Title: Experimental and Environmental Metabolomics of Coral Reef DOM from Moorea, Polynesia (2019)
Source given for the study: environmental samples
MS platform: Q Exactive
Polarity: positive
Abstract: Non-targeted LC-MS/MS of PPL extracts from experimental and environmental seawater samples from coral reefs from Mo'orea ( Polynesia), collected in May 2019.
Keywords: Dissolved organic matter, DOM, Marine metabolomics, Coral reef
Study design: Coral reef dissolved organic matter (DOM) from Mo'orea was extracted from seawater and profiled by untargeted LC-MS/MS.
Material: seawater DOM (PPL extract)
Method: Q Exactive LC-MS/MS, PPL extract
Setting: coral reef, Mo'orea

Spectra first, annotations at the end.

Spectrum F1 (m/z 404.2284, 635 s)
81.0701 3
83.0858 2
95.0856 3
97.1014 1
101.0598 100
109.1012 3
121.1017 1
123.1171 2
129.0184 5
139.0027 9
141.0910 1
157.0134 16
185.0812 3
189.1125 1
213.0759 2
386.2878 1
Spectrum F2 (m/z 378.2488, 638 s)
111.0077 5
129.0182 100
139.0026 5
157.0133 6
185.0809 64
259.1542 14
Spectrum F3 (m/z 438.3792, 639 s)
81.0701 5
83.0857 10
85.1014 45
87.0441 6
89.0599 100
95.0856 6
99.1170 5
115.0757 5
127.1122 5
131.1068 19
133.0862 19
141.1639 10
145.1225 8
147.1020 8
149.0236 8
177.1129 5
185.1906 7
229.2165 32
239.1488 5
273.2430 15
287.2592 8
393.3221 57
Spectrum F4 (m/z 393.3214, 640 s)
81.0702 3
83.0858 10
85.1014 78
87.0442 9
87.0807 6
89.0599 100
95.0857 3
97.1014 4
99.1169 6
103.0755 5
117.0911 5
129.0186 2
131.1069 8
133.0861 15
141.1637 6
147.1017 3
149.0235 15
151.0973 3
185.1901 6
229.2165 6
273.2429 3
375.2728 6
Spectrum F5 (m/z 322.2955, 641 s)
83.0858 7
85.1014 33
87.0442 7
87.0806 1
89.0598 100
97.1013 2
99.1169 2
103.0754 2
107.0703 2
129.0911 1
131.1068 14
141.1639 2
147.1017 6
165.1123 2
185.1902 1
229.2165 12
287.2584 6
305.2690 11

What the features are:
F1 (404.2284): Formula C19H30O8 ([M+NH4]+), rings plus double bonds: 5. No structure assigned.
Annotated peaks: 101.0598 = C5H9O2+ | 129.0184 = C5H5O4+ | 157.0134 = C6H5O5+
F2 (378.2488): [M+NH4]+ of Tributyl citrate (C18H32O7); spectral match. C(=O)(CC(O)(CC(=O)OCCCC)C(=O)OCCCC)OCCCC. Class: Organic acids and derivatives / Carboxylic acids and derivatives.
Annotated peaks: 111.0077 = C5H3O3+ | 129.0182 = C5H5O4+ | 157.0133 = C6H5O5+ | 185.0809 = C9H13O4+ | 259.1542 = C13H23O5+
F3 (438.3792): Likely formula C23H48O6 ([M+NH4]+, ion C23H52NO6+). Class: Organooxygen compounds.
Annotated peaks: 81.0701 = C6H9+ | 83.0857 = C6H11+ | 85.1014 = C6H13+ | 87.0441 = C4H7O2+ | 95.0856 = C7H11+ | 99.1170 = C7H15+ | 115.0757 = C6H11O2+ | 127.1122 = C8H15O+ | 131.1068 = C7H15O2+ | 141.1639 = C10H21+ | 145.1225 = C8H17O2+ | 147.1020 = C7H15O3+ | 185.1906 = C12H25O+ | 229.2165 = C14H29O2+ | 239.1488 = C10H23O6+ | 393.3221 = C21H45O6+
F4 (393.3214): Likely formula C21H44O6 ([M+H]+, ion C21H45O6+). Class: Organooxygen compounds.
Annotated peaks: 83.0858 = C6H11+ | 85.1014 = C6H13+ | 87.0442 = C4H7O2+ | 87.0807 = C5H11O+ | 97.1014 = C7H13+ | 99.1169 = C7H15+ | 103.0755 = C5H11O2+ | 117.0911 = C6H13O2+ | 131.1069 = C7H15O2+ | 141.1637 = C10H21+ | 185.1901 = C12H25O+ | 229.2165 = C14H29O2+
F5 (322.2955): Likely formula C17H36O4 ([M+NH4]+, ion C17H40NO4+). Class: Organooxygen compounds.
Annotated peaks: 83.0858 = C6H11+ | 85.1014 = C6H13+ | 87.0442 = C4H7O2+ | 131.1068 = C7H15O2+ | 147.1017 = C7H15O3+ | 229.2165 = C14H29O2+ | 287.2584 = C17H35O3+ | 305.2690 = C17H37O4+
Ranked candidates for C17H36O4 [M+NH4]+: CCCCCCCCCCOCCOCCOCC(C)O (in silico) 16% | none of these 84%
